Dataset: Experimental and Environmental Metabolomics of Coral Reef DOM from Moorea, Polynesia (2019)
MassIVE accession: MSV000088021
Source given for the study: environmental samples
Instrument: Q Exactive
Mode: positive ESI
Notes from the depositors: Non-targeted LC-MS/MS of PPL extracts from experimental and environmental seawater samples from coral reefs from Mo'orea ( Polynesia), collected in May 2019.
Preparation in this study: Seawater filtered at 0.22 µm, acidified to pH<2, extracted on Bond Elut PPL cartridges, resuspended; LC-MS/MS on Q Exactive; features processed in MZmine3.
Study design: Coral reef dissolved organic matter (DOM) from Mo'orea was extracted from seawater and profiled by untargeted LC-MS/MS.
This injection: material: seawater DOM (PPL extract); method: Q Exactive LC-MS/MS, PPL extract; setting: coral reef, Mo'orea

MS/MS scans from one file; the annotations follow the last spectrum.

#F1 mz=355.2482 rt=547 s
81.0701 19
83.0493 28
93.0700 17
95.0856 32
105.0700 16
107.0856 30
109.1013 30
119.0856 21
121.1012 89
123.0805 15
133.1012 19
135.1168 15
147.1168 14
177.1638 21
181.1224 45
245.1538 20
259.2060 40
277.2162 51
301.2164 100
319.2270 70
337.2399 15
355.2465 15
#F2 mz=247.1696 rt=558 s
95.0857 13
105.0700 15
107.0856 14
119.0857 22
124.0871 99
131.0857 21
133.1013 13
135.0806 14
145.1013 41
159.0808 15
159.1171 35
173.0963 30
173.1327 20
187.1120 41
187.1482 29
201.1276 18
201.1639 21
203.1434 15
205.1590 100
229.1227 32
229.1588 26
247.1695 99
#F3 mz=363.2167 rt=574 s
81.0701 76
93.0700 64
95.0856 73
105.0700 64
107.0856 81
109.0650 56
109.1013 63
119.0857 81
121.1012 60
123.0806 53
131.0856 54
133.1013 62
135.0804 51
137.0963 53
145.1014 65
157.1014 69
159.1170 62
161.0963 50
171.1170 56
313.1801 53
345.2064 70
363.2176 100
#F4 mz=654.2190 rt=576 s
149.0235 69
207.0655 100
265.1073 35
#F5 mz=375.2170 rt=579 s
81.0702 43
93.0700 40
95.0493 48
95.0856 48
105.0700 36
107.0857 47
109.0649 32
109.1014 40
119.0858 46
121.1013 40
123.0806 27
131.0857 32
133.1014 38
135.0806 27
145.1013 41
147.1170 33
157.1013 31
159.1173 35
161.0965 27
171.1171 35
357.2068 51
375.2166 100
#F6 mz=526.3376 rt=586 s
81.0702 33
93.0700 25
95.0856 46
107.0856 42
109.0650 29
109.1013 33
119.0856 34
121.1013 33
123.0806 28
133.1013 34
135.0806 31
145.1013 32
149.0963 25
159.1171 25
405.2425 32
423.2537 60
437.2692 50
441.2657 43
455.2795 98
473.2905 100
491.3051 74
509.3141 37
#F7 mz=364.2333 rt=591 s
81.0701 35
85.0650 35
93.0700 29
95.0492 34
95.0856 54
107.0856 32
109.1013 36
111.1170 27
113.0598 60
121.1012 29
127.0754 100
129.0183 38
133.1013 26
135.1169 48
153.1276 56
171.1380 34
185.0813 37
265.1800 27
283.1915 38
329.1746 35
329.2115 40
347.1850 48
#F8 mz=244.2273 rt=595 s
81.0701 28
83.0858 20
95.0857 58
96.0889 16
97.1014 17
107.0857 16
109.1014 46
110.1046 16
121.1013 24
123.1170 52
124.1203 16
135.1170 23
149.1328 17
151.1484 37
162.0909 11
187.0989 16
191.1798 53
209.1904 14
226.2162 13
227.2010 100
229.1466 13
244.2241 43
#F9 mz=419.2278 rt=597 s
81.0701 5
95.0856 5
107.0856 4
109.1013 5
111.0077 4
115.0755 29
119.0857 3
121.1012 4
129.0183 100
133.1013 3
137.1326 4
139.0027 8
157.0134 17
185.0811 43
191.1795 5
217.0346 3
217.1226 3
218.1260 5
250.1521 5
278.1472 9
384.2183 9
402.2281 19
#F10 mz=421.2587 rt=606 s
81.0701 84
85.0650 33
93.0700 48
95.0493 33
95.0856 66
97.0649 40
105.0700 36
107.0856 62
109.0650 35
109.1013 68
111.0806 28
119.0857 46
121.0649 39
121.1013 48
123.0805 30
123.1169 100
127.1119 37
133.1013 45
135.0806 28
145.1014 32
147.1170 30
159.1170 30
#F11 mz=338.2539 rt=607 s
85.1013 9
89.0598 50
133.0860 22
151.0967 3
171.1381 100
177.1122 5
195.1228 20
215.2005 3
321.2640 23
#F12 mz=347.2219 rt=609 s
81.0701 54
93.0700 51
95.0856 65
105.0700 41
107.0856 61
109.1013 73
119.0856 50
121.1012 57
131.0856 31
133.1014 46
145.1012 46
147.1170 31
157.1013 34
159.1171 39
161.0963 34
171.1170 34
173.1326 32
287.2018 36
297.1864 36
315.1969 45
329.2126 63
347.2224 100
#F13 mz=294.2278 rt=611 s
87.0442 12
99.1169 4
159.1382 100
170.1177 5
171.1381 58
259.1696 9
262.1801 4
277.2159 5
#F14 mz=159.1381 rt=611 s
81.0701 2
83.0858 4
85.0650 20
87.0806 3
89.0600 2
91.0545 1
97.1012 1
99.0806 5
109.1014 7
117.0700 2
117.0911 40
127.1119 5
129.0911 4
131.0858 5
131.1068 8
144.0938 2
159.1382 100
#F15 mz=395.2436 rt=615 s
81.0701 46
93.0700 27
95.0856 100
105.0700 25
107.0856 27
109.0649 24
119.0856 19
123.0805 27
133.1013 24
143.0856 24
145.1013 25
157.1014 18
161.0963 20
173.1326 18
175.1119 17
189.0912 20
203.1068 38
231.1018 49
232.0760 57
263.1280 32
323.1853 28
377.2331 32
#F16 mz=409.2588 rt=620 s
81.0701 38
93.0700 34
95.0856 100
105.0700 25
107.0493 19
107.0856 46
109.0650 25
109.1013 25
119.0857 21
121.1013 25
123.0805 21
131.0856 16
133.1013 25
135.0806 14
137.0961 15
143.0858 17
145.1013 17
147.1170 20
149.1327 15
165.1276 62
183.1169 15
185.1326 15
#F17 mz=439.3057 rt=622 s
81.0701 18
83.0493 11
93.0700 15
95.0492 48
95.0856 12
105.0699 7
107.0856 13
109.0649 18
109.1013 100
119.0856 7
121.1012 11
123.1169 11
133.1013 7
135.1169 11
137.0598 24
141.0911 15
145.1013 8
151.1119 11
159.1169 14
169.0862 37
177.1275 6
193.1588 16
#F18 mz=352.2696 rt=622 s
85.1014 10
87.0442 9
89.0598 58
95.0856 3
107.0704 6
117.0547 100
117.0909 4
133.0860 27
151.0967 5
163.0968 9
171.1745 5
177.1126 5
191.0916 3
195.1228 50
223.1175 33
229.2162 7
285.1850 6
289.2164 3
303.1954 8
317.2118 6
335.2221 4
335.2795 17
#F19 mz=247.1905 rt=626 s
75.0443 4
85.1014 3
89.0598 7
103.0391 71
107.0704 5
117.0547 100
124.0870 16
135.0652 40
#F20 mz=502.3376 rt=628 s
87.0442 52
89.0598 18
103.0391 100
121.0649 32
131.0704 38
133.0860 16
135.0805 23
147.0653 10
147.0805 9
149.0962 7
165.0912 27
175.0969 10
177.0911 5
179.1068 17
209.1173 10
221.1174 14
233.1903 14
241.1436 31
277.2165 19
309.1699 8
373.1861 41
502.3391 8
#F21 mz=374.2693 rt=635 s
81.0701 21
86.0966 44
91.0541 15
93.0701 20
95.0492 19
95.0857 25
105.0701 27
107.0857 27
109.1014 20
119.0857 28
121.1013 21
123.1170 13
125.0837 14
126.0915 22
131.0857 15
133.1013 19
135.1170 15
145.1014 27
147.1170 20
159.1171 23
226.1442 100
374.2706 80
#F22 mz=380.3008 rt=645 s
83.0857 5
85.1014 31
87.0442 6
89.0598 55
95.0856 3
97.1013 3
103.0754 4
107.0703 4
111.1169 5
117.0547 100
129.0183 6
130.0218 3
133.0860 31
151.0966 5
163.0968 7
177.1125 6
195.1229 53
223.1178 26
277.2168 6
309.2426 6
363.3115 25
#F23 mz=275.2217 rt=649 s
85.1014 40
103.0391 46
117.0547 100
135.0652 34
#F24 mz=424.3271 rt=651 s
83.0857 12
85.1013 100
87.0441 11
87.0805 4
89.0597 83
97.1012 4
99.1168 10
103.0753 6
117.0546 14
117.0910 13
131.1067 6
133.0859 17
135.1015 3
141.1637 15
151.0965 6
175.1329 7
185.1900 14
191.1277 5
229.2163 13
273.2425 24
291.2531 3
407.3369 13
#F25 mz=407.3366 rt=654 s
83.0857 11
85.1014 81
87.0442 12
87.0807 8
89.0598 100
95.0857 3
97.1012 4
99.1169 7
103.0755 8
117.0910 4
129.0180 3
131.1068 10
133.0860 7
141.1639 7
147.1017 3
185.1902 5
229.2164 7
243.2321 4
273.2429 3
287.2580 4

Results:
F1 (355.2482): Ion C20H35O5+, likely [M+H]+ of C20H34O5; structure open.
Peak assignments: m/z 355.2465 C20H35O5+ precursor; m/z 319.2270 C20H31O3+ (2 H2O lost); m/z 301.2164 C20H29O2+ (3 H2O lost); m/z 277.2162 C18H29O2+ (C2H6O3 lost); m/z 259.2060 C18H27O+ (C2H8O4 lost); m/z 181.1224 C11H17O2+ (C9H18O3 lost); m/z 177.1638 C13H21+ (C7H14O5 lost); m/z 147.1168 C11H15+; m/z 135.1168 C10H15+; m/z 133.1012 C10H13+; m/z 123.0805 C8H11O+; m/z 121.1012 C9H13+; m/z 119.0856 C9H11+; m/z 109.1013 C8H13+; m/z 107.0856 C8H11+; m/z 105.0700 C8H9+; m/z 95.0856 C7H11+; m/z 93.0700 C7H9+; m/z 83.0493 C5H7O+; m/z 81.0701 C6H9+
F2 (247.1696): Composition C16H23O2+; not identified further. (p = 1.00).
Peak assignments: m/z 247.1695 C16H23O2+ precursor; m/z 229.1588 C16H21O+ (H2O lost); m/z 205.1590 C14H21O+ (C2H2O lost); m/z 203.1434 C14H19O+ (C2H4O lost); m/z 201.1639 C15H21+ (CH2O2 lost); m/z 201.1276 C14H17O+ (C2H6O lost); m/z 187.1482 C14H19+ (C2H4O2 lost); m/z 187.1120 C13H15O+ (C3H8O lost); m/z 173.1327 C13H17+ (C3H6O2 lost); m/z 173.0963 C12H13O+ (C4H10O lost); m/z 159.1171 C12H15+ (C4H8O2 lost); m/z 159.0808 C11H11O+ (C5H12O lost); m/z 145.1013 C11H13+ (C5H10O2 lost); m/z 135.0806 C9H11O+ (C7H12O lost); m/z 133.1013 C10H13+ (C6H10O2 lost); m/z 131.0857 C10H11+ (C6H12O2 lost); m/z 119.0857 C9H11+ (C7H12O2 lost); m/z 107.0856 C8H11+ (C8H12O2 lost); m/z 105.0700 C8H9+ (C8H14O2 lost); m/z 95.0857 C7H11+ (C9H12O2 lost)
F3 (363.2167): Ion C21H31O5+, likely [M+H]+ of C21H30O5; structure open.
Peak assignments: m/z 363.2176 C21H31O5+ precursor; m/z 345.2064 C21H29O4+ (H2O lost); m/z 313.1801 C20H25O3+ (CH6O2 lost); m/z 171.1170 C13H15+ (C8H16O5 lost); m/z 161.0963 C11H13O+; m/z 159.1170 C12H15+; m/z 157.1014 C12H13+; m/z 145.1014 C11H13+; m/z 137.0963 C9H13O+; m/z 135.0804 C9H11O+; m/z 133.1013 C10H13+; m/z 131.0856 C10H11+; m/z 123.0806 C8H11O+; m/z 121.1012 C9H13+; m/z 119.0857 C9H11+; m/z 109.1013 C8H13+; m/z 109.0650 C7H9O+; m/z 107.0856 C8H11+; m/z 105.0700 C8H9+; m/z 95.0856 C7H11+; m/z 93.0700 C7H9+; m/z 81.0701 C6H9+
F4 (654.2190): Ion C33H36NO13+, likely [M+NH4]+ of C33H32O13; structure open. (p = 0.97).
Peak assignments: m/z 265.1073 C14H17O5+; m/z 207.0655 C11H11O4+; m/z 149.0235 C8H5O3+
F5 (375.2170): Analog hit: Corticosterone | CC12CCC(=O)C=C1CCC1C2C(O)CC2(C)C(C(=O)CO)CCC12 | [M+H]+ | delta +27.9949 | +CO. Formula C22H30O5, [M+H]+. Treat the relationship as a lead only.
Peak assignments: m/z 375.2166 C22H31O5+ precursor; m/z 171.1171 C13H15+; m/z 161.0965 C11H13O+; m/z 159.1173 C12H15+; m/z 157.1013 C12H13+; m/z 147.1170 C11H15+; m/z 145.1013 C11H13+; m/z 135.0806 C9H11O+; m/z 133.1014 C10H13+; m/z 131.0857 C10H11+; m/z 123.0806 C8H11O+; m/z 121.1013 C9H13+; m/z 119.0858 C9H11+; m/z 109.0649 C7H9O+; m/z 107.0857 C8H11+; m/z 105.0700 C8H9+; m/z 95.0856 C7H11+; m/z 95.0493 C6H7O+; m/z 93.0700 C7H9+; m/z 81.0702 C6H9+
F6 (526.3376): Composition C28H48NO8+; not identified further.
Peak assignments: m/z 473.2905 C28H41O6+ (2 H2O + NH3 lost); m/z 455.2795 C28H39O5+ (H9NO3 lost); m/z 437.2692 C28H37O4+ (H11NO4 lost); m/z 423.2537 C27H35O4+ (CH13NO4 lost); m/z 159.1171 C12H15+; m/z 149.0963 C10H13O+; m/z 145.1013 C11H13+; m/z 135.0806 C9H11O+; m/z 133.1013 C10H13+; m/z 123.0806 C8H11O+; m/z 121.1013 C9H13+; m/z 119.0856 C9H11+; m/z 109.1013 C8H13+; m/z 109.0650 C7H9O+; m/z 107.0856 C8H11+; m/z 95.0856 C7H11+; m/z 93.0700 C7H9+; m/z 81.0702 C6H9+
F7 (364.2333): Ion C17H34NO7+, likely [M+NH4]+ of C17H30O7; structure open.
Peak assignments: m/z 283.1915 C16H27O4+ (CH7NO3 lost); m/z 265.1800 C16H25O3+ (CH9NO4 lost); m/z 185.0813 C9H13O4+ (C8H21NO3 lost); m/z 171.1380 C10H19O2+ (C7H15NO5 lost); m/z 153.1276 C10H17O+; m/z 135.1169 C10H15+; m/z 133.1013 C10H13+; m/z 129.0183 C5H5O4+; m/z 127.0754 C7H11O2+; m/z 121.1012 C9H13+; m/z 113.0598 C6H9O2+; m/z 111.1170 C8H15+; m/z 109.1013 C8H13+; m/z 107.0856 C8H11+; m/z 95.0856 C7H11+; m/z 95.0492 C6H7O+; m/z 93.0700 C7H9+; m/z 85.0650 C5H9O+; m/z 81.0701 C6H9+
F8 (244.2273): Composition C14H30NO2+; not identified further.
Peak assignments: m/z 227.2010 C14H27O2+ (NH3 lost); m/z 226.2162 C14H28NO+ (H2O lost); m/z 209.1904 C14H25O+ (H2O + NH3 lost); m/z 191.1798 C14H23+ (2 H2O + NH3 lost); m/z 151.1484 C11H19+ (C3H11NO2 lost); m/z 149.1328 C11H17+ (C3H13NO2 lost); m/z 123.1170 C9H15+ (C5H15NO2 lost); m/z 121.1013 C9H13+ (C5H17NO2 lost); m/z 109.1014 C8H13+ (C6H17NO2 lost); m/z 107.0857 C8H11+ (C6H19NO2 lost); m/z 97.1014 C7H13+ (C7H17NO2 lost); m/z 95.0857 C7H11+ (C7H19NO2 lost); m/z 83.0858 C6H11+ (C8H19NO2 lost); m/z 81.0701 C6H9+ (C8H21NO2 lost)
F9 (419.2278): Ion C20H35O9+, likely [M+H]+ of C20H34O9; structure open. (p = 0.96).
Peak assignments: m/z 191.1795 C14H23+; m/z 185.0811 C9H13O4+; m/z 157.0134 C6H5O5+; m/z 129.0183 C5H5O4+; m/z 121.1012 C9H13+; m/z 115.0755 C6H11O2+; m/z 109.1013 C8H13+; m/z 107.0856 C8H11+; m/z 95.0856 C7H11+; m/z 81.0701 C6H9+
Candidates for C20H34O9 [M+H]+, with the chance of each: CCCCOC(=O)COC(=O)CC(O)(CC(=O)OCCCC)C(=O)OCCCC: 0.09; CCCCOC(=O)COC(=O)C(O)(CC(=O)OCCCC)CC(=O)OCCCC: 0.07; other: 0.84
F10 (421.2587): Composition C24H37O6+; not identified further. (p = 0.96).
Peak assignments: m/z 159.1170 C12H15+; m/z 147.1170 C11H15+; m/z 145.1014 C11H13+; m/z 135.0806 C9H11O+; m/z 133.1013 C10H13+; m/z 127.1119 C8H15O+; m/z 123.1169 C9H15+; m/z 123.0805 C8H11O+; m/z 121.1013 C9H13+; m/z 121.0649 C8H9O+; m/z 119.0857 C9H11+; m/z 111.0806 C7H11O+; m/z 109.1013 C8H13+; m/z 109.0650 C7H9O+; m/z 107.0856 C8H11+; m/z 105.0700 C8H9+; m/z 97.0649 C6H9O+; m/z 95.0856 C7H11+; m/z 95.0493 C6H7O+; m/z 93.0700 C7H9+; m/z 85.0650 C5H9O+; m/z 81.0701 C6H9+
F11 (338.2539): Ion C16H36NO6+, likely [M+NH4]+ of C16H32O6; structure open. (p = 0.92).
Peak assignments: m/z 195.1228 C8H19O5+ (C8H17NO lost); m/z 177.1122 C8H17O4+ (C8H19NO2 lost); m/z 171.1381 C10H19O2+ (C6H17NO4 lost); m/z 133.0860 C6H13O3+; m/z 89.0598 C4H9O2+; m/z 85.1013 C6H13+
F12 (347.2219): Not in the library, but it fragments like Medrysone (CC(=O)C1CCC2C3CC(C)C4=CC(=O)CCC4(C)C3C(O)CC12C) offset by +1.9793 = +O -CH2. Likely C21H30O4, observed as [M+H]+. Treat the relationship as a lead only.
Peak assignments: m/z 347.2224 C21H31O4+ precursor; m/z 329.2126 C21H29O3+ (H2O lost); m/z 287.2018 C19H27O2+ (C2H4O2 lost); m/z 173.1326 C13H17+ (C8H14O4 lost); m/z 171.1170 C13H15+ (C8H16O4 lost); m/z 161.0963 C11H13O+ (C10H18O3 lost); m/z 159.1171 C12H15+ (C9H16O4 lost); m/z 157.1013 C12H13+ (C9H18O4 lost); m/z 147.1170 C11H15+; m/z 145.1012 C11H13+; m/z 133.1014 C10H13+; m/z 131.0856 C10H11+; m/z 121.1012 C9H13+; m/z 119.0856 C9H11+; m/z 109.1013 C8H13+; m/z 107.0856 C8H11+; m/z 105.0700 C8H9+; m/z 95.0856 C7H11+; m/z 93.0700 C7H9+; m/z 81.0701 C6H9+
F13 (294.2278): Ion C14H32NO5+, likely [M+NH4]+ of C14H28O5; structure open. (p = 0.91).
Peak assignments: m/z 159.1382 C9H19O2+ (C5H13NO3 lost); m/z 99.1169 C7H15+ (C7H17NO5 lost); m/z 87.0442 C4H7O2+
F14 (159.1381): Composition C9H19O2+; not identified further. (p = 1.00).
Peak assignments: m/z 159.1382 C9H19O2+ precursor; m/z 131.1068 C7H15O2+ (C2H4 lost); m/z 129.0911 C7H13O2+ (C2H6 lost); m/z 127.1119 C8H15O+ (CH4O lost); m/z 117.0911 C6H13O2+ (C3H6 lost); m/z 109.1014 C8H13+ (CH6O2 lost); m/z 99.0806 C6H11O+ (C3H8O lost); m/z 87.0806 C5H11O+ (C4H8O lost); m/z 85.0650 C5H9O+ (C4H10O lost); m/z 83.0858 C6H11+ (C3H8O2 lost); m/z 81.0701 C6H9+ (C3H10O2 lost)
F15 (395.2436): Composition C22H35O6+; not identified further. (p = 0.97).
Peak assignments: m/z 377.2331 C22H33O5+ (H2O lost); m/z 323.1853 C18H27O5+ (C4H8O lost); m/z 263.1280 C15H19O4+ (C7H16O2 lost); m/z 203.1068 C13H15O2+ (C9H20O4 lost); m/z 189.0912 C12H13O2+; m/z 175.1119 C12H15O+; m/z 173.1326 C13H17+; m/z 161.0963 C11H13O+; m/z 157.1014 C12H13+; m/z 145.1013 C11H13+; m/z 143.0856 C11H11+; m/z 133.1013 C10H13+; m/z 123.0805 C8H11O+; m/z 119.0856 C9H11+; m/z 109.0649 C7H9O+; m/z 107.0856 C8H11+; m/z 105.0700 C8H9+; m/z 95.0856 C7H11+; m/z 93.0700 C7H9+; m/z 81.0701 C6H9+
F16 (409.2588): Composition C23H37O6+; not identified further.
Peak assignments: m/z 185.1326 C14H17+; m/z 183.1169 C14H15+; m/z 165.1276 C11H17O+; m/z 149.1327 C11H17+; m/z 147.1170 C11H15+; m/z 145.1013 C11H13+; m/z 143.0858 C11H11+; m/z 137.0961 C9H13O+; m/z 135.0806 C9H11O+; m/z 133.1013 C10H13+; m/z 131.0856 C10H11+; m/z 123.0805 C8H11O+; m/z 121.1013 C9H13+; m/z 119.0857 C9H11+; m/z 109.1013 C8H13+; m/z 109.0650 C7H9O+; m/z 107.0856 C8H11+; m/z 107.0493 C7H7O+; m/z 105.0700 C8H9+; m/z 95.0856 C7H11+; m/z 93.0700 C7H9+; m/z 81.0701 C6H9+
F17 (439.3057): Composition C25H43O6+; not identified further. (p = 0.99).
Peak assignments: m/z 193.1588 C13H21O+; m/z 177.1275 C12H17O+; m/z 169.0862 C9H13O3+; m/z 159.1169 C12H15+; m/z 151.1119 C10H15O+; m/z 145.1013 C11H13+; m/z 141.0911 C8H13O2+; m/z 137.0598 C8H9O2+; m/z 135.1169 C10H15+; m/z 133.1013 C10H13+; m/z 123.1169 C9H15+; m/z 121.1012 C9H13+; m/z 119.0856 C9H11+; m/z 109.1013 C8H13+; m/z 109.0649 C7H9O+; m/z 107.0856 C8H11+; m/z 105.0699 C8H9+; m/z 95.0856 C7H11+; m/z 95.0492 C6H7O+; m/z 93.0700 C7H9+; m/z 83.0493 C5H7O+; m/z 81.0701 C6H9+
F18 (352.2696): Ion C17H38NO6+, likely [M+NH4]+ of C17H34O6; structure open. (p = 0.98).
Peak assignments: m/z 229.2162 C14H29O2+ (C3H9NO4 lost); m/z 223.1175 C9H19O6+ (C8H19N lost); m/z 195.1228 C8H19O5+ (C9H19NO lost); m/z 177.1126 C8H17O4+ (C9H21NO2 lost); m/z 171.1745 C11H23O+ (C6H15NO5 lost); m/z 163.0968 C7H15O4+ (C10H23NO2 lost); m/z 151.0967 C6H15O4+; m/z 133.0860 C6H13O3+; m/z 117.0909 C6H13O2+; m/z 117.0547 C5H9O3+; m/z 107.0704 C4H11O3+; m/z 89.0598 C4H9O2+; m/z 87.0442 C4H7O2+; m/z 85.1014 C6H13+
F19 (247.1905): Ion C13H27O4+, likely [M+H]+ of C13H26O4; structure open. (p = 0.93).
Peak assignments: m/z 135.0652 C5H11O4+ (C8H16 lost); m/z 117.0547 C5H9O3+ (C8H18O lost); m/z 107.0704 C4H11O3+ (C9H16O lost); m/z 103.0391 C4H7O3+ (C9H20O lost); m/z 89.0598 C4H9O2+ (C9H18O2 lost)
F20 (502.3376): Composition C26H48NO8+; not identified further. (p = 0.99).
Peak assignments: m/z 502.3391 C26H48NO8+ precursor; m/z 373.1861 C18H29O8+ (C8H19N lost); m/z 277.2165 C18H29O2+; m/z 241.1436 C13H21O4+; m/z 233.1903 C16H25O+; m/z 221.1174 C13H17O3+; m/z 209.1173 C12H17O3+; m/z 179.1068 C11H15O2+; m/z 177.0911 C11H13O2+; m/z 175.0969 C8H15O4+; m/z 165.0912 C10H13O2+; m/z 149.0962 C10H13O+; m/z 147.0805 C10H11O+; m/z 147.0653 C6H11O4+; m/z 135.0805 C9H11O+; m/z 133.0860 C6H13O3+; m/z 131.0704 C6H11O3+; m/z 121.0649 C8H9O+; m/z 103.0391 C4H7O3+; m/z 89.0598 C4H9O2+; m/z 87.0442 C4H7O2+
F21 (374.2693): Composition C23H36NO3+; not identified further. (p = 1.00).
Peak assignments: m/z 374.2706 C23H36NO3+ precursor; m/z 226.1442 C12H20NO3+ (C11H16 lost); m/z 159.1171 C12H15+; m/z 147.1170 C11H15+; m/z 145.1014 C11H13+; m/z 135.1170 C10H15+; m/z 133.1013 C10H13+; m/z 131.0857 C10H11+; m/z 126.0915 C7H12NO+; m/z 123.1170 C9H15+; m/z 121.1013 C9H13+; m/z 119.0857 C9H11+; m/z 109.1014 C8H13+; m/z 107.0857 C8H11+; m/z 105.0701 C8H9+; m/z 95.0857 C7H11+; m/z 95.0492 C6H7O+; m/z 93.0701 C7H9+; m/z 91.0541 C7H7+; m/z 86.0966 C5H12N+; m/z 81.0701 C6H9+
F22 (380.3008): Ion C19H42NO6+, likely [M+NH4]+ of C19H38O6; structure open.
Peak assignments: m/z 309.2426 C19H33O3+ (H9NO3 lost); m/z 277.2168 C18H29O2+ (CH13NO4 lost); m/z 223.1178 C9H19O6+ (C10H23N lost); m/z 195.1229 C8H19O5+ (C11H23NO lost); m/z 177.1125 C8H17O4+; m/z 163.0968 C7H15O4+; m/z 151.0966 C6H15O4+; m/z 133.0860 C6H13O3+; m/z 129.0183 C5H5O4+; m/z 117.0547 C5H9O3+; m/z 111.1169 C8H15+; m/z 89.0598 C4H9O2+; m/z 87.0442 C4H7O2+; m/z 85.1014 C6H13+; m/z 83.0857 C6H11+
Candidates for C19H38O6 [M+NH4]+, with the chance of each: methyl 2-[2-[2-(2-decoxyethoxy)ethoxy]ethoxy]acetate, CCCCCCCCCCOCCOCCOCCOCC(=O)OC: 0.46; other: 0.54
F23 (275.2217): Ion C15H31O4+, likely [M+H]+ of C15H30O4; structure open.
Peak assignments: m/z 135.0652 C5H11O4+ (C10H20 lost); m/z 117.0547 C5H9O3+ (C10H22O lost); m/z 103.0391 C4H7O3+ (C11H24O lost); m/z 85.1014 C6H13+ (C9H18O4 lost)
F24 (424.3271): Ion C21H46NO7+, likely [M+NH4]+ of C21H42O7; structure open.
Peak assignments: m/z 273.2425 C16H33O3+ (C5H13NO4 lost); m/z 229.2163 C14H29O2+ (C7H17NO5 lost); m/z 191.1277 C9H19O4+; m/z 185.1900 C12H25O+; m/z 175.1329 C9H19O3+; m/z 151.0965 C6H15O4+; m/z 141.1637 C10H21+; m/z 133.0859 C6H13O3+; m/z 131.1067 C7H15O2+; m/z 117.0910 C6H13O2+; m/z 117.0546 C5H9O3+; m/z 103.0753 C5H11O2+; m/z 99.1168 C7H15+; m/z 97.1012 C7H13+; m/z 89.0597 C4H9O2+; m/z 87.0805 C5H11O+; m/z 87.0441 C4H7O2+; m/z 85.1013 C6H13+; m/z 83.0857 C6H11+
Candidates for C21H42O7 [M+NH4]+, with the chance of each: CCCCCCCCCCCOCCOCCOCCOCCOCC(=O)O: 0.34; CCCCCCCCCCCOC(=O)COCCOCCOCCOCCO (in silico): 0.03; other: 0.63
F25 (407.3366): Ion C22H47O6+, likely [M+H]+ of C22H46O6; structure open.
Peak assignments: m/z 243.2321 C15H31O2+ (C7H16O4 lost); m/z 229.2164 C14H29O2+ (C8H18O4 lost); m/z 185.1902 C12H25O+; m/z 141.1639 C10H21+; m/z 131.1068 C7H15O2+; m/z 117.0910 C6H13O2+; m/z 103.0755 C5H11O2+; m/z 99.1169 C7H15+; m/z 87.0807 C5H11O+; m/z 87.0442 C4H7O2+; m/z 85.1014 C6H13+; m/z 83.0857 C6H11+
